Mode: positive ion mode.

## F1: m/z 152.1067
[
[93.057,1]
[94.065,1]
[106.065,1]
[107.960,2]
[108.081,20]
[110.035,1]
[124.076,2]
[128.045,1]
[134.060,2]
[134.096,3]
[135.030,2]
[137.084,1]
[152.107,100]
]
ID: C9H14NO+; most likely C9H13NO as [M+H]+. No structure assigned. (p = 0.86). tR 0.4 min.
Peak formulas, by exact mass: 152.107 precursor; 134.096 C9H12N+; 124.076 C7H10NO+; 108.081 C7H10N+; 106.065 C7H8N+; 94.065 C6H8N+

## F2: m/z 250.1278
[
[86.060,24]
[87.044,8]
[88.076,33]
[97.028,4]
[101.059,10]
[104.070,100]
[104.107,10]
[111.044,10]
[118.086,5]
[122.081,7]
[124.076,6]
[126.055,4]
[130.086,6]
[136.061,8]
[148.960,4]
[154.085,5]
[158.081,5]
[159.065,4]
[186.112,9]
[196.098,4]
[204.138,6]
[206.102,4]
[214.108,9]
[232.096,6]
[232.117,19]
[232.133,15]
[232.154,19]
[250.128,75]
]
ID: Composition C10H20NO6+; not identified further. Another ion of the same compound would help confirm this. (p = 0.91). tR 0.4 min.
Peak formulas, by exact mass: 250.128 precursor; 232.117 C10H18NO5+; 214.108 C10H16NO4+; 206.102 C8H16NO5+; 186.112 C9H16NO3+; 159.065 C7H11O4+; 158.081 C7H12NO3+; 154.085 C8H12NO2+; 130.086 C6H12NO2+; 124.076 C7H10NO+; 122.081 C4H12NO3+; 118.086 C5H12NO2+; 111.044 C6H7O2+; 104.107 C5H14NO+; 104.070 C4H10NO2+; 101.059 C5H9O2+; 97.028 C5H5O2+; 88.076 C4H10NO+; 87.044 C4H7O2+; 86.060 C4H8NO+

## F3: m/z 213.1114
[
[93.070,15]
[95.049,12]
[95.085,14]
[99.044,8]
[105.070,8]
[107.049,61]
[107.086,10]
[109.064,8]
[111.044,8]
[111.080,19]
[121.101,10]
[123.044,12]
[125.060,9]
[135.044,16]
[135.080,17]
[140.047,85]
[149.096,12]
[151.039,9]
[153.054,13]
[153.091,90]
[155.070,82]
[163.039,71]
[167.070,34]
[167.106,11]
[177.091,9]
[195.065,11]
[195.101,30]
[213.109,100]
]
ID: Unassigned. tR 1.8 min.

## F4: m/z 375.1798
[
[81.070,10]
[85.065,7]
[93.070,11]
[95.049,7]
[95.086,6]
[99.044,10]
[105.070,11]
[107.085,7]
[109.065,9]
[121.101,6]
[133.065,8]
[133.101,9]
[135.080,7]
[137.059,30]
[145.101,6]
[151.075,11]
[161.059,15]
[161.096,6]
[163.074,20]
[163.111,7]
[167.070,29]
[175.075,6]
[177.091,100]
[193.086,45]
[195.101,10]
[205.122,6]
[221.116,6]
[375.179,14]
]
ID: Composition C21H27O6+; not identified further. (p = 0.97). tR 3.1 min.
Peak formulas, by exact mass: 375.179 precursor; 221.116 C13H17O3+; 205.122 C13H17O2+; 195.101 C11H15O3+; 193.086 C11H13O3+; 177.091 C11H13O2+; 175.075 C11H11O2+; 167.070 C9H11O3+; 163.111 C11H15O+; 163.074 C10H11O2+; 161.096 C11H13O+; 161.059 C10H9O2+; 151.075 C9H11O2+; 145.101 C11H13+; 137.059 C8H9O2+; 135.080 C9H11O+; 133.101 C10H13+; 133.065 C9H9O+; 121.101 C9H13+; 109.065 C7H9O+; 107.085 C8H11+; 105.070 C8H9+; 99.044 C5H7O2+; 95.086 C7H11+; 95.049 C6H7O+; 93.070 C7H9+; 85.065 C5H9O+; 81.070 C6H9+

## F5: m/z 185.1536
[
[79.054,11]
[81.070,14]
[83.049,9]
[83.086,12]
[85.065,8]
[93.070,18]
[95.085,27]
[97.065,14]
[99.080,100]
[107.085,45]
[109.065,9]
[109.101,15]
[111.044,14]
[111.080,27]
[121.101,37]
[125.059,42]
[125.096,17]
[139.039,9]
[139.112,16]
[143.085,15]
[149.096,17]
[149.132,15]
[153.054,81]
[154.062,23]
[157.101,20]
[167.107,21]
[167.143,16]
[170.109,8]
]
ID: C11H21O2+; most likely C11H20O2 as [M+H]+. No structure assigned. (p = 0.98). tR 3.2 min.
Peak formulas, by exact mass: 167.143 C11H19O+; 149.132 C11H17+; 139.112 C9H15O+; 125.096 C8H13O+; 121.101 C9H13+; 111.080 C7H11O+; 109.101 C8H13+; 107.085 C8H11+; 99.080 C6H11O+; 97.065 C6H9O+; 95.085 C7H11+; 93.070 C7H9+; 85.065 C5H9O+; 83.086 C6H11+; 83.049 C5H7O+; 81.070 C6H9+; 79.054 C6H7+

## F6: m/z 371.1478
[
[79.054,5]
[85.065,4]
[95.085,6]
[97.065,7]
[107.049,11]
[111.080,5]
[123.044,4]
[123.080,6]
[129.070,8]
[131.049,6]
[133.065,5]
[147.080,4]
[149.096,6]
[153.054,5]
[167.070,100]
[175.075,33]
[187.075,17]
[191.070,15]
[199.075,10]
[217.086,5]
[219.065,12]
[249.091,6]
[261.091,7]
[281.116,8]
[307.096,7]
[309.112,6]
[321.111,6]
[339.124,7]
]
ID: Tentative composition C21H23O6+. (p = 0.81). tR 3.4 min.
Peak formulas, by exact mass: 339.124 C20H19O5+; 321.111 C20H17O4+; 309.112 C19H17O4+; 307.096 C19H15O4+; 281.116 C18H17O3+; 261.091 C18H13O2+; 249.091 C17H13O2+; 219.065 C12H11O4+; 217.086 C13H13O3+; 199.075 C13H11O2+; 191.070 C11H11O3+; 187.075 C12H11O2+; 175.075 C11H11O2+; 167.070 C9H11O3+; 153.054 C8H9O3+; 149.096 C10H13O+; 147.080 C10H11O+; 133.065 C9H9O+; 131.049 C9H7O+; 129.070 C10H9+; 123.080 C8H11O+; 123.044 C7H7O2+; 111.080 C7H11O+; 107.049 C7H7O+; 97.065 C6H9O+; 95.085 C7H11+; 85.065 C5H9O+; 79.054 C6H7+

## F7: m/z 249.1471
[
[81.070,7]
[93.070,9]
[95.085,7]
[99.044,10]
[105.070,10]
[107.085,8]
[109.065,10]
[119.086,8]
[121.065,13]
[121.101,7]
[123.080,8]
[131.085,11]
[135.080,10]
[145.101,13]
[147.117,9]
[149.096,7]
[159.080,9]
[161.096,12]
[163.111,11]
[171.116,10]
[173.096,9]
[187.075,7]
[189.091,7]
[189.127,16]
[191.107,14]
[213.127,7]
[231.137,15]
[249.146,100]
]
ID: No confident match or formula. tR 3.4 min.

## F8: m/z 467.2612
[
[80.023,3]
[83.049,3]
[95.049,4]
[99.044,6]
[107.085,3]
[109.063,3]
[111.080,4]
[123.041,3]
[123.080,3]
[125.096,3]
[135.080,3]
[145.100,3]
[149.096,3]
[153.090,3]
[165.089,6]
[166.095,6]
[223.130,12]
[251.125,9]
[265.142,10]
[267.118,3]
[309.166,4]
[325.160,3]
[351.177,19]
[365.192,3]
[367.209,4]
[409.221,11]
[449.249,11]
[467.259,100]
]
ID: C23H40NaO8+; most likely C23H40O8 as [M+Na]+. No structure assigned. (p = 0.96). tR 3.7 min.
Peak formulas, by exact mass: 467.259 precursor; 367.209 C18H32NaO6+; 365.192 C18H30NaO6+; 351.177 C17H28NaO6+; 309.166 C15H26NaO5+; 265.142 C15H21O4+; 251.125 C12H20NaO4+; 223.130 C11H20NaO3+; 165.089 C8H14NaO2+; 153.090 C9H13O2+; 149.096 C10H13O+; 145.100 C11H13+; 135.080 C9H11O+; 125.096 C8H13O+; 123.080 C8H11O+; 123.041 C5H8NaO2+; 111.080 C7H11O+; 109.063 C5H10NaO+; 107.085 C8H11+; 99.044 C5H7O2+; 95.049 C6H7O+; 83.049 C5H7O+

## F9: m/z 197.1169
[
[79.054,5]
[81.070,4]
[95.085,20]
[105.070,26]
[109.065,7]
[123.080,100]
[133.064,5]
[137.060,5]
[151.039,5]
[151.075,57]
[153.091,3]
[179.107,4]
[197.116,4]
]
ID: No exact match. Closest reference: 5-phenylvaleric acid, O=C(O)CCCCc1ccccc1 ([M+H]+ 179.1067), shifted by +18.0106 (+H2O). Ion formula C11H17O3+. The scaffold is a hypothesis. tR 3.8 min.
Peak formulas, by exact mass: 197.116 precursor; 179.107 C11H15O2+; 153.091 C9H13O2+; 151.075 C9H11O2+; 137.060 C8H9O2+; 133.064 C9H9O+; 123.080 C8H11O+; 109.065 C7H9O+; 105.070 C8H9+; 95.085 C7H11+; 81.070 C6H9+; 79.054 C6H7+

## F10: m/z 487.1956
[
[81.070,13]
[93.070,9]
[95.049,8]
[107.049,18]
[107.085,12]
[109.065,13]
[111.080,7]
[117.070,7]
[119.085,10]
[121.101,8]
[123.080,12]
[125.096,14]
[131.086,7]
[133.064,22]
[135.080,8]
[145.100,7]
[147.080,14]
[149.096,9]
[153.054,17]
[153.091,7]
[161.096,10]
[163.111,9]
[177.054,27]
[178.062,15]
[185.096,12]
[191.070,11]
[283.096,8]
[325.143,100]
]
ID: Formula only (level 4): ion C26H31O9+; adduct uncertain. tR 4.0 min.
Peak formulas, by exact mass: 325.143 C20H21O4+; 283.096 C17H15O4+; 191.070 C11H11O3+; 185.096 C13H13O+; 178.062 C10H10O3+•; 177.054 C10H9O3+; 163.111 C11H15O+; 161.096 C11H13O+; 153.091 C9H13O2+; 153.054 C8H9O3+; 149.096 C10H13O+; 147.080 C10H11O+; 145.100 C11H13+; 135.080 C9H11O+; 133.064 C9H9O+; 131.086 C10H11+; 125.096 C8H13O+; 123.080 C8H11O+; 121.101 C9H13+; 119.085 C9H11+; 117.070 C9H9+; 111.080 C7H11O+; 109.065 C7H9O+; 107.085 C8H11+; 107.049 C7H7O+; 95.049 C6H7O+; 93.070 C7H9+; 81.070 C6H9+

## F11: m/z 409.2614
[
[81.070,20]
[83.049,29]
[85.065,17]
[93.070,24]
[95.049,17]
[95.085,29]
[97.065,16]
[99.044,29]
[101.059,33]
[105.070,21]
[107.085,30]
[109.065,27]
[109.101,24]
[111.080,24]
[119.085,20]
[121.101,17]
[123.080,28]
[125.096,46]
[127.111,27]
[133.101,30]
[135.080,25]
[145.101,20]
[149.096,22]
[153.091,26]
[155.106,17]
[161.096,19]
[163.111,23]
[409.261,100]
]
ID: Formula C20H40O6S ([M+H]+), rings plus double bonds: 1. No structure assigned. tR 4.5 min.
Peak formulas, by exact mass: 409.261 precursor; 163.111 C11H15O+; 161.096 C11H13O+; 155.106 C9H15O2+; 153.091 C9H13O2+; 149.096 C10H13O+; 145.101 C11H13+; 135.080 C9H11O+; 133.101 C10H13+; 127.111 C8H15O+; 125.096 C8H13O+; 123.080 C8H11O+; 121.101 C9H13+; 119.085 C9H11+; 111.080 C7H11O+; 109.101 C8H13+; 109.065 C7H9O+; 107.085 C8H11+; 105.070 C8H9+; 101.059 C5H9O2+; 99.044 C5H7O2+; 97.065 C6H9O+; 95.085 C7H11+; 95.049 C6H7O+; 93.070 C7H9+; 85.065 C5H9O+; 83.049 C5H7O+; 81.070 C6H9+

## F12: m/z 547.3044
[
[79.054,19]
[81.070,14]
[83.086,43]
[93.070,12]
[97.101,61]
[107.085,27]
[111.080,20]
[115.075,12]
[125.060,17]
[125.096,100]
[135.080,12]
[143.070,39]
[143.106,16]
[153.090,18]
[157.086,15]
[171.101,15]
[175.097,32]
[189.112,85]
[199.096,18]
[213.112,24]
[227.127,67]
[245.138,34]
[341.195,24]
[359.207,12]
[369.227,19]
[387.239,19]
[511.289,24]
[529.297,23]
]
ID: The ion is best explained as C34H43O6+. tR 4.8 min.
Peak formulas, by exact mass: 369.227 C20H33O6+; 341.195 C18H29O6+; 245.138 C12H21O5+; 227.127 C12H19O4+; 213.112 C11H17O4+; 199.096 C10H15O4+; 189.112 C9H17O4+; 175.097 C8H15O4+; 171.101 C9H15O3+; 157.086 C8H13O3+; 153.090 C9H13O2+; 143.106 C8H15O2+; 143.070 C7H11O3+; 135.080 C9H11O+; 125.096 C8H13O+; 125.060 C7H9O2+; 115.075 C6H11O2+; 111.080 C7H11O+; 107.085 C8H11+; 97.101 C7H13+; 93.070 C7H9+; 83.086 C6H11+; 81.070 C6H9+; 79.054 C6H7+

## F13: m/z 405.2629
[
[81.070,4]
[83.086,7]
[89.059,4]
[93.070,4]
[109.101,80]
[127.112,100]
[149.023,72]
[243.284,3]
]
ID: C24H37O5+; most likely C24H36O5 as [M+H]+. No structure assigned. Class: Benzene and substituted derivatives. (p = 0.98). tR 7.1 min.
Peak formulas, by exact mass: 149.023 C8H5O3+; 127.112 C8H15O+; 109.101 C8H13+; 83.086 C6H11+; 81.070 C6H9+

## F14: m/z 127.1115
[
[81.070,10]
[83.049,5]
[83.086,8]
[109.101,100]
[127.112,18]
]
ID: Composition C8H15O+; not identified further. (p = 1.00). tR 7.2 min.
Peak formulas, by exact mass: 127.112 precursor; 109.101 C8H13+; 83.086 C6H11+; 83.049 C5H7O+; 81.070 C6H9+

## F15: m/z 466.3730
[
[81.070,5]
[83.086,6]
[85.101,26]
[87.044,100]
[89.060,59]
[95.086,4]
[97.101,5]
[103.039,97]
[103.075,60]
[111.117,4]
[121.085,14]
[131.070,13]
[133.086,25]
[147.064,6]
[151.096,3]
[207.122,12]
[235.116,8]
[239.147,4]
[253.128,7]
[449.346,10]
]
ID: Tentative composition C24H52NO7+. (p = 0.52). tR 7.2 min.
Candidates for C24H48O7 [M+NH4]+, with the chance of each: CCCCCCCCCCCCCCOCCOCCOCCOCCOCC(=O)O (31%); something else (69%)
Peak formulas, by exact mass: 449.346 C24H49O7+; 253.128 C10H21O7+; 235.116 C10H19O6+; 207.122 C9H19O5+; 147.064 C6H11O4+; 131.070 C6H11O3+; 121.085 C5H13O3+; 111.117 C8H15+; 103.075 C5H11O2+; 103.039 C4H7O3+; 97.101 C7H13+; 95.086 C7H11+; 87.044 C4H7O2+; 85.101 C6H13+; 83.086 C6H11+; 81.070 C6H9+

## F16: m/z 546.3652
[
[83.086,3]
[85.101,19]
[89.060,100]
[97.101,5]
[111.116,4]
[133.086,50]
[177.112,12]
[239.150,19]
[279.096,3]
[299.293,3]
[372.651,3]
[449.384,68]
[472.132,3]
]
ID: C25H56NO9S+; most likely C25H52O9S as [M+NH4]+. No structure assigned. Class: Organic sulfuric acids and derivatives. (p = 0.91). tR 7.4 min.
Candidates for C25H52O9S [M+NH4]+, with the chance of each: CCCCCCCCCCCCCCCOCCOCCOCCOCCOCCOS(=O)(=O)O (47%); something else (53%)
Peak formulas, by exact mass: 449.384 C25H53O6+; 239.150 C10H23O6+; 177.112 C8H17O4+; 133.086 C6H13O3+; 97.101 C7H13+; 89.060 C4H9O2+; 85.101 C6H13+

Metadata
Source given for the study: Homo sapiens
Acquired on: Q Exactive
Sample: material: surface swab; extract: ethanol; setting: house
Data set: Homechem LCMS data
MassIVE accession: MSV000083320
